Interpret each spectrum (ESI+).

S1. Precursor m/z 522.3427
strong (>30%): 522.3433 [precursor] 110.0968 [C7H12N+]
medium (5-30%): 504.3333 [C29H46NO6+ loss of H2O] 434.3269 [C26H44NO4+ loss of C3H4O3] 416.3159 [C26H42NO3+] 120.0811 [C8H10N+] 109.0652 [C7H9O+] 95.0497 [C6H7O+] 93.0705 [C7H9+] 86.0970 [C5H12N+]
Which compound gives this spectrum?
Ion formula C29H48NO7+; adduct and structure open. Confidence 0.99. Eluted at 6.9 min.

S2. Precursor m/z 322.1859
strong (>30%): 119.0704 [C5H11O3+] 115.0756 [C6H11O2+] 101.0601 [C5H9O2+] 87.0446 [C4H7O2+] 83.0497 [C5H7O+]
medium (5-30%): 219.1225 [C10H19O5+] 201.1120 [C10H17O4+] 187.0964 [C9H15O4+] 169.0858 [C9H13O3+] 133.0859 [C6H13O3+]
What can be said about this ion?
Ion C14H28NO7+, likely [M+NH4]+ of C14H24O7; structure open. Class: Carboxylic acids and derivatives. Confidence 0.98. Eluted at 6.9 min.
Possible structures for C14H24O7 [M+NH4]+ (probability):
- COC(=O)CC(C)OC(=O)CC(C)OC(=O)CC(C)OC, p=14%
- CCC(CC(=O)OC(C)CC(=O)OC)OC(=O)CC(C)O (in silico), p=3%
- not listed, p=83%

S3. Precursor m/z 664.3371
strong (>30%): 372.1584 [C16H26N3O5S+] 354.2023 [C17H28N3O5+] 241.1182 [C11H17N2O4+] 213.1233 [C10H17N2O3+] 180.1018 [C10H14NO2+] 116.0709 [C5H10NO2+] 104.0532 [C4H10NS+]
medium (5-30%): 485.2430 229.1545 [C11H21N2O3+] 86.0970 [C5H12N+]
Identity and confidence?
Ion C32H50N5O8S+, likely [M+H]+ of C32H49N5O8S; structure open. Confidence 0.96. Eluted at 7.0 min.

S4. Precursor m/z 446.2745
strong (>30%): 379.2115 [C21H31O6+ loss of CH9NO2] 361.2007 [C21H29O5+ loss of CH11NO3] 347.1851 [C20H27O5+ loss of C2H13NO3] 329.1744 [C20H25O4+] 301.1794 [C19H25O3+] 195.1015 [C11H15O3+] 181.1222 [C11H17O2+] 143.0703 [C7H11O3+]
medium (5-30%): 311.1638 163.1117 [C11H15O+]
What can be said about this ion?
Ion C22H40NO8+, likely [M+NH4]+ of C22H36O8; structure open. Confidence 0.91. Eluted at 7.0 min.

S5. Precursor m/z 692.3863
strong (>30%): 257.1495 [C12H21N2O4+] 239.1390 [C12H19N2O3+] 229.1547 [C11H21N2O3+] 211.1442 [C11H19N2O2+] 176.0918 [C7H14NO4+] 120.0810 [C8H10N+] 116.0709 [C5H10NO2+] 86.0970 [C5H12N+]
medium (5-30%): 323.1601 [C16H23N2O5+] 84.0450 [C4H6NO+]
Annotation?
Ion C34H54N5O10+, likely [M+H]+ of C34H53N5O10; structure open. Confidence 0.96. Eluted at 7.0 min.

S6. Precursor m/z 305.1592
strong (>30%): 119.0705 [C5H11O3+] 115.0756 [C6H11O2+] 101.0601 [C5H9O2+] 87.0446 [C4H7O2+] 83.0497 [C5H7O+]
medium (5-30%): 287.1639 109.0651 [C7H9O+] 105.0702 [C8H9+] 93.0704 [C7H9+] 81.0705 [C6H9+]
Identity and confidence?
Ion C14H25O7+, likely [M+H]+ of C14H24O7; structure open. Confidence 0.95. Eluted at 7.0 min.

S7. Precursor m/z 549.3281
strong (>30%): 293.1858 [C16H25N2O3+] 257.1495 [C12H21N2O4+] 229.1546 [C11H21N2O3+] 211.1441 [C11H19N2O2+] 146.1176 [C7H16NO2+] 120.0810 [C8H10N+] 86.0970 [C5H12N+]
medium (5-30%): 239.1390 [C12H19N2O3+] 184.1333 [C10H18NO2+] 116.0709 [C5H10NO2+]
Best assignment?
Ion C28H45N4O7+, likely [M+H]+ of C28H44N4O7; structure open. Confidence 0.91. Eluted at 7.1 min.

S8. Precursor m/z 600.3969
strong (>30%): 342.2022 [C16H28N3O5+] 243.1339 [C11H19N2O4+] 215.1390 [C10H19N2O3+] 213.1597 [C11H21N2O2+] 185.1648 [C10H21N2O+] 86.0970 [C5H12N+]
medium (5-30%): 259.2015 [C13H27N2O3+] 229.1185 [C10H17N2O4+] 201.1233 [C9H17N2O3+] 146.1176 [C7H16NO2+]
Best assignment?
Ion C29H54N5O8+, likely [M+H]+ of C29H53N5O8; structure open. Confidence 0.99. Eluted at 7.1 min.

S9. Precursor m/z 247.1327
strong (>30%): 247.1328 [precursor] 229.1225 [C15H17O2+ loss of H2O] 187.1116 [C13H15O+ loss of C2H4O2] 187.0943 173.0961 [C12H13O+ loss of C3H6O2] 145.1011 [C11H13+] 131.0856 [C10H11+]
medium (5-30%): 201.1273 [C14H17O+ loss of CH2O2] 169.1015 [C13H13+ loss of C2H6O3] 105.0702 [C8H9+]
What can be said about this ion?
Ion formula C15H19O3+; adduct and structure open. Confidence 1.00. Eluted at 7.1 min.
Possible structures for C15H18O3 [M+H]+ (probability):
- Leucodin, CC1=CC(=O)C2=C(C)CCC3C(C)C(=O)OC3C12, p=12%
- not listed, p=88%

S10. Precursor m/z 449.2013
strong (>30%): 173.0810 [C8H13O4+] 155.0702 [C8H11O3+] 87.0446 [C4H7O2+]
medium (5-30%): 259.1171 [C12H19O6+] 191.0914 [C8H15O5+] 109.0651 [C7H9O+] 105.0702 [C8H9+] 105.0550 [C4H9O3+] 95.0497 [C6H7O+] 86.0970
What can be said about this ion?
C20H33O11+ fits the precursor and fragments; [M+H]+ of C20H32O11. Structure not assigned. Eluted at 7.1 min.

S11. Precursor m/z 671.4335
strong (>30%): 413.2394 [C19H33N4O6+] 314.1711 [C14H24N3O5+] 243.1339 [C11H19N2O4+] 229.1183 [C10H17N2O4+] 215.1391 [C10H19N2O3+] 201.1234 [C9H17N2O3+] 185.1285 [C9H17N2O2+] 157.1336 [C8H17N2O+] 146.1175 [C7H16NO2+] 86.0970 [C5H12N+]
Best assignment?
Ion C32H59N6O9+, likely [M+H]+ of C32H58N6O9; structure open. Confidence 0.99. Eluted at 7.2 min.

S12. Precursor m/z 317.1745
strong (>30%): 317.1749 [precursor] 119.0857 [C9H11+] 109.0651 [C7H9O+] 107.0495 [C7H7O+] 105.0703 [C8H9+] 95.0496 [C6H7O+] 93.0704 [C7H9+] 91.0547 [C7H7+] 81.0705 [C6H9+] 79.0549 [C6H7+]
Annotation?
Ion formula C19H25O4+; adduct and structure open. Confidence 1.00. Eluted at 7.3 min.

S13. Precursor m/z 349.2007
strong (>30%): 349.1995 [precursor] 167.1066 [C10H15O2+] 149.0961 [C10H13O+] 147.0804 [C10H11O+] 121.1014 [C9H13+] 121.0649 [C8H9O+] 109.0651 [C7H9O+] 105.0702 [C8H9+] 93.0704 [C7H9+] 81.0705 [C6H9+]
Best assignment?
Ion formula C20H29O5+; adduct and structure open. Confidence 1.00. Eluted at 7.3 min.

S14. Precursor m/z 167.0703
strong (>30%): 149.0597 [C9H9O2+ loss of H2O]
medium (5-30%): 167.0701 [precursor] 121.1013 121.0650 [C8H9O+ loss of CH2O2] 107.0858 107.0495 [C7H7O+ loss of C2H4O2] 93.0703 [C7H9+ loss of C2H2O3] 91.0547 [C7H7+ loss of C2H4O3] 84.9602 79.0548 [C6H7+ loss of C3H4O3]
Which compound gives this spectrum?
Ion formula C9H11O3+; adduct and structure open. Confidence 1.00. Eluted at 7.3 min.

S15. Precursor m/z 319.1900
strong (>30%): 319.1900 [precursor] 277.1430 [C16H21O4+ loss of C3H6] 131.0856 [C10H11+] 109.0651 [C7H9O+] 105.0702 [C8H9+] 95.0496 [C6H7O+] 93.0704 [C7H9+] 91.0547 [C7H7+] 81.0705 [C6H9+] 79.0548 [C6H7+]
What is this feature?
Ion C19H27O4+, likely [M+H]+ of C19H26O4; structure open. Confidence 0.84. Eluted at 7.4 min.

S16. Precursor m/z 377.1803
strong (>30%): 155.0702 [C8H11O3+] 119.0705 [C5H11O3+] 101.0601 [C5H9O2+] 87.0446 [C4H7O2+]
medium (5-30%): 259.1169 [C12H19O6+] 205.1069 [C9H17O5+] 187.0965 [C9H15O4+] 173.0811 [C8H13O4+]
weak (<5%): 173.0959 [C12H13O+] 105.0549 [C4H9O3+]
What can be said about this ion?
Ion C17H29O9+, likely [M+H]+ of C17H28O9; structure open. Confidence 0.86. Eluted at 7.4 min.
Possible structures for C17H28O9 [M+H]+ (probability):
- COC(=O)CC(C)OC(=O)CC(C)OC(=O)CC(C)OC(=O)CC(C)O (in silico), p=6%
- COC(C)CC(=O)OC(C)CC(=O)OC(C)CC(=O)OC(C)CC(=O)O (in silico), p=4%
- not listed, p=90%

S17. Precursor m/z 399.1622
strong (>30%): 399.1624 [precursor] 295.1150 [C13H20NaO6+] 209.0783 [C9H14NaO4+]
medium (5-30%): 299.1098 [C12H20NaO7+] 213.0732 [C8H14NaO5+] 195.0627 [C8H12NaO4+]
weak (<5%): 127.0367 [C4H8NaO3+]
What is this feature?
Ion C17H28NaO9+, likely [M+Na]+ of C17H28O9; structure open. Class: Carboxylic acids and derivatives. Confidence 1.00. Eluted at 7.4 min.
Possible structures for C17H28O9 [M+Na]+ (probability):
- COC(=O)CC(C)OC(=O)CC(C)OC(=O)CC(C)OC(=O)CC(C)O (in silico), p=15%
- not listed, p=85%

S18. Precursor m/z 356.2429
strong (>30%): 155.0855 [C12H11+] 145.1012 [C11H13+] 131.0856 [C10H11+] 129.0700 [C10H9+] 119.0857 [C9H11+] 117.0701 [C9H9+] 105.0702 [C8H9+] 93.0704 [C7H9+] 91.0547 [C7H7+] 79.0548 [C6H7+]
Annotation?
Ion C19H34NO5+, likely [M+NH4]+ of C19H30O5; structure open. Confidence 0.99. Eluted at 7.8 min.

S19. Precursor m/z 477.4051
strong (>30%): 477.4049 [precursor] 459.3946 [C29H51N2O2+ loss of H2O] 441.3842 [C29H49N2O+ loss of 2 H2O]
medium (5-30%): 103.1234 [C5H15N2+] 86.0980
weak (<5%): 109.0652 [C7H9O+] 107.0859 [C8H11+] 93.0715 84.0824 81.0715
Best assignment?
Ion C29H53N2O3+, likely [M+H]+ of C29H52N2O3; structure open. Confidence 0.93. Eluted at 7.8 min.
Possible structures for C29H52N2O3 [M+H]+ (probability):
- CC(CCC(=O)NCCCCCN)C1CCC2C3CC(O)C4CC(O)CCC4(C)C3CCC12C (in silico), p=19%
- not listed, p=81%

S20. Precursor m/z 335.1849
strong (>30%): 335.1839 [precursor] 145.1012 [C11H13+] 131.0856 [C10H11+] 119.0857 [C9H11+] 109.0651 [C7H9O+] 105.0702 [C8H9+] 93.0704 [C7H9+] 91.0547 [C7H7+] 81.0705 [C6H9+] 79.0548 [C6H7+]
Which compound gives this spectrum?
Ion formula C19H27O5+; adduct and structure open. Confidence 0.99. Eluted at 7.8 min.

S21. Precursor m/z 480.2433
strong (>30%): 173.0812 [C8H13O4+] 169.0862 [C9H13O3+] 155.0703 [C8H11O3+] 101.0602 [C5H9O2+] 87.0446 [C4H7O2+] 83.0497 [C5H7O+]
medium (5-30%): 273.1326 [C13H21O6+] 259.1167 191.0914 [C8H15O5+] 136.0619
Annotation?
Ion C21H38NO11+, likely [M+NH4]+ of C21H34O11; structure open. Class: Carboxylic acids and derivatives. Confidence 0.94. Eluted at 7.8 min.

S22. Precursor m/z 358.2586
strong (>30%): 175.1117 [C12H15O+] 171.1167 [C13H15+] 157.1011 [C12H13+] 145.1011 [C11H13+] 133.1012 [C10H13+] 131.0856 [C10H11+] 119.0857 [C9H11+] 117.0701 [C9H9+] 91.0547 [C7H7+] 81.0705 [C6H9+]
Which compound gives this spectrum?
Ion formula C19H36NO5+; adduct and structure open. Confidence 0.97. Eluted at 8.0 min.

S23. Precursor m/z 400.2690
strong (>30%): 137.0597 [C8H9O2+] 133.1013 [C10H13+] 131.0856 [C10H11+] 119.0857 [C9H11+] 109.0651 [C7H9O+] 105.0702 [C8H9+] 93.0704 [C7H9+] 91.0547 [C7H7+] 81.0705 [C6H9+] 79.0548 [C6H7+]
Annotation?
Ion C21H38NO6+, likely [M+NH4]+ of C21H34O6; structure open. Confidence 0.97. Eluted at 8.0 min.

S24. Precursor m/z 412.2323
strong (>30%): 377.1956 [C21H29O6+ loss of H2O + NH3] 345.1694 [C20H25O5+ loss of CH9NO2] 303.1589 [C18H23O4+]
medium (5-30%): 287.1277 131.0856 [C10H11+] 119.0857 [C9H11+] 105.0702 [C8H9+] 93.0704 [C7H9+] 91.0547 [C7H7+] 81.0340 [C5H5O+]
Annotation?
Ion C21H34NO7+, likely [M+NH4]+ of C21H30O7; structure open. Confidence 0.90. Eluted at 8.1 min.

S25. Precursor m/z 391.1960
strong (>30%): 149.0233 [C8H5O3+] 115.0756 [C6H11O2+] 101.0601 [C5H9O2+] 87.0446 [C4H7O2+] 83.0497 [C5H7O+]
medium (5-30%): 187.1118 [C13H15O+] 169.0859 [C9H13O3+] 155.0703 [C8H11O3+] 119.0705 [C5H11O3+] 109.0651 [C7H9O+]
What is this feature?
Tentative composition C18H31O9+. Confidence 0.65. Eluted at 8.1 min.

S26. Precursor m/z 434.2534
strong (>30%): 434.2543 [precursor] 376.2118 [C21H30NO5+ loss of C3H6O] 268.1694 [C18H22NO+] 91.0547 [C7H7+]
medium (5-30%): 416.2433 [C24H34NO5+ loss of H2O] 358.2012 [C21H28NO4+ loss of C3H8O2] 286.1799 [C18H24NO2+] 158.0964 [C11H12N+] 150.0913 [C9H12NO+] 120.0810 [C8H10N+]
Annotation?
Ion formula C24H36NO6+; adduct and structure open. Confidence 1.00. Eluted at 8.2 min.

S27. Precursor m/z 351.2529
strong (>30%): 161.1324 [C12H17+] 135.1168 [C10H15+] 133.1012 [C10H13+] 131.0856 [C10H11+] 119.0857 [C9H11+] 95.0860 [C7H11+] 93.0704 [C7H9+] 91.0547 [C7H7+] 81.0704 [C6H9+] 79.0548 [C6H7+]
Best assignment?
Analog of 7-hydroxy-1,4a-dimethyl-9-oxo-7-propan-2-yl-2,3,4,4b,5,6,10,10a-octahydrophenanthrene-1-carboxylic acid (CC(C)C1(O)C=C2C(=O)CC3C(C)(C(=O)O)CCCC3(C)C2CC1); mass difference +16.0313, +CH4. So [M+H]+ of C21H34O4. Treat the relationship as a lead only. Eluted at 8.2 min.

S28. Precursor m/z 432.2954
strong (>30%): 365.2322 [C21H33O5+ loss of CH9NO2] 347.2215 [C21H31O4+ loss of CH11NO3] 329.2109 [C21H29O3+] 311.2002 179.1066 [C11H15O2+] 151.1117 [C10H15O+]
medium (5-30%): 379.2479 [C22H35O5+ loss of 2 H2O + NH3] 161.0961 [C11H13O+] 133.1013 [C10H13+] 107.0859 [C8H11+]
Annotation?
Ion formula C22H42NO7+; adduct and structure open. Confidence 0.97. Eluted at 8.2 min.

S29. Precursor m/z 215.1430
strong (>30%): 215.1431 [precursor]
medium (5-30%): 197.1326 [C15H17+ loss of H2O] 187.1482 [C14H19+ loss of CO] 182.1091 [C14H14+•] 173.0962 [C12H13O+ loss of C3H6] 159.0805 [C11H11O+ loss of C4H8] 155.0856 [C12H11+ loss of C3H8O] 145.1012 [C11H13+ loss of C4H6O] 119.0858 [C9H11+ loss of C6H8O] 95.0496 [C6H7O+]
What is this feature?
Ion formula C15H19O+; adduct and structure open. Confidence 1.00. Eluted at 8.2 min.

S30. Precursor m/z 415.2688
strong (>30%): 365.2326 [C21H33O5+ loss of CH6O2] 347.2217 [C21H31O4+ loss of CH8O3] 329.2112 [C21H29O3+ loss of CH10O4] 311.2000 [C21H27O2+] 179.1067 [C11H15O2+] 151.1118 [C10H15O+] 135.0806 [C9H11O+] 133.1013 [C10H13+] 107.0859 [C8H11+] 93.0704 [C7H9+]
Best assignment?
Ion C22H39O7+, likely [M+H]+ of C22H38O7; structure open. Confidence 0.94. Eluted at 8.2 min.

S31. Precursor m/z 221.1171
strong (>30%): 189.0910 [C12H13O2+ loss of CH4O] 161.0960 [C11H13O+ loss of C2H4O2] 147.0804 [C10H11O+ loss of C3H6O2]
medium (5-30%): 221.1167 [precursor] 143.0856 [C11H11+ loss of C2H6O3] 133.1012 [C10H13+ loss of C3H4O3] 133.0649 119.0857 [C9H11+] 105.0703 [C8H9+] 91.0547 [C7H7+]
Which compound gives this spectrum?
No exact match. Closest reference: Methyl jasmonate, CCC=CCC1C(=O)CCC1CC(=O)OC ([M+H]+ 225.1485), shifted by -4.0313 (-H4). Formula C13H16O3, [M+H]+. The formula is firmer than the structure. Eluted at 8.3 min.

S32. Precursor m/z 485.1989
strong (>30%): 485.1992 [precursor] 295.1150 [C13H20NaO6+]
medium (5-30%): 385.1466 [C16H26NaO9+] 381.1517 [C17H26NaO8+] 299.1099 [C12H20NaO7+] 281.0992 [C12H18NaO6+] 213.0732 [C8H14NaO5+] 209.0783 [C9H14NaO4+] 195.0627 [C8H12NaO4+]
What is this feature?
Ion C21H34NaO11+, likely [M+Na]+ of C21H34O11; structure open. Confidence 1.00. Eluted at 8.4 min.
Possible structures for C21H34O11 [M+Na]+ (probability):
- COC(=O)CC(C)OC(=O)CC(C)OC(=O)CC(C)OC(=O)CC(C)OC(=O)CC(C)O (in silico), p=23%
- not listed, p=77%

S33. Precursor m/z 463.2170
strong (>30%): 155.0703 [C8H11O3+] 119.0705 [C5H11O3+] 101.0601 [C5H9O2+] 87.0446 [C4H7O2+]
medium (5-30%): 291.1436 [C13H23O7+] 259.1171 [C12H19O6+] 205.1069 [C9H17O5+] 191.0913 [C8H15O5+] 187.0966 [C9H15O4+] 173.0809 [C8H13O4+]
Which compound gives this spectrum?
Ion C21H35O11+, likely [M+H]+ of C21H34O11; structure open. Confidence 0.94. Eluted at 8.4 min.

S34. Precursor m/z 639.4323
strong (>30%): 285.1809 [C14H25N2O4+] 210.1125 [C11H16NO3+] 100.1126 [C6H14N+] 88.0763 [C4H10NO+]
medium (5-30%): 639.4375 [precursor] 452.3121 [C24H42N3O5+] 307.2014 [C17H27N2O3+] 182.1541 [C11H20NO+] 170.1176 [C9H16NO2+] 146.1176 [C7H16NO2+]
Best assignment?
Ion C33H59N4O8+, likely [M+H]+ of C33H58N4O8; structure open. Confidence 0.91. Eluted at 8.5 min.

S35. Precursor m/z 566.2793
strong (>30%): 155.0703 [C8H11O3+] 87.0447 [C4H7O2+] 83.0498 [C5H7O+]
medium (5-30%): 345.1545 [C16H25O8+] 273.1331 [C13H21O6+] 259.1171 [C12H19O6+] 191.0915 [C8H15O5+] 173.0811 [C8H13O4+] 169.0862 [C9H13O3+] 101.0602 [C5H9O2+]
What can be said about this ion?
Ion C25H44NO13+, likely [M+NH4]+ of C25H40O13; structure open. Confidence 0.97. Eluted at 8.6 min.

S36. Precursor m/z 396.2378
strong (>30%): 379.2114 [C21H31O6+ loss of NH3] 361.2007 [C21H29O5+ loss of H2O + NH3] 329.1745 [C20H25O4+ loss of CH9NO2] 325.1797 [C21H25O3+ loss of H9NO3] 311.1639 [C20H23O3+ loss of CH11NO3] 293.1533 [C20H21O2+] 273.1120 265.1586 [C19H21O+] 191.0702 [C11H11O3+] 149.0597 [C9H9O2+]
Best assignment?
Ion C21H34NO6+, likely [M+NH4]+ of C21H30O6; structure open. Confidence 0.99. Eluted at 8.6 min.

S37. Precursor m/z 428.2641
strong (>30%): 181.1222 [C11H17O2+]
medium (5-30%): 379.2125 [C21H31O6+ loss of CH7NO] 361.2009 [C21H29O5+ loss of CH9NO2] 357.2698 347.1850 [C20H27O5+ loss of C2H11NO2] 329.1745 [C20H25O4+ loss of C2H13NO3] 311.1638 [C20H23O3+] 163.1117 [C11H15O+] 149.0597 [C9H9O2+] 125.0598 [C7H9O2+]
Best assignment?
Ion C22H38NO7+, likely [M+NH4]+ of C22H34O7; structure open. Confidence 0.97. Eluted at 8.7 min.

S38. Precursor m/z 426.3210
strong (>30%): 355.2629 [C24H35O2+ loss of H9NO3]
medium (5-30%): 373.2743 [C24H37O3+ loss of 2 H2O + NH3] 145.1011 [C11H13+] 131.0856 [C10H11+] 119.0857 [C9H11+] 107.0858 [C8H11+] 105.0702 [C8H9+] 93.0703 [C7H9+] 91.0547 [C7H7+] 81.0705 [C6H9+]
Identity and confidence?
C24H40O5, [M+NH4]+: cholic acid or an isomer (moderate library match). CC(CCC(=O)O)C1CCC2C3C(O)CC4CC(O)CCC4(C)C3CC(O)C12C. Eluted at 8.7 min.

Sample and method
Source given for the study: environmental samples
Instrument: Q Exactive
Material: seawater dissolved organic matter
Extract: PPL solid-phase extraction
Project: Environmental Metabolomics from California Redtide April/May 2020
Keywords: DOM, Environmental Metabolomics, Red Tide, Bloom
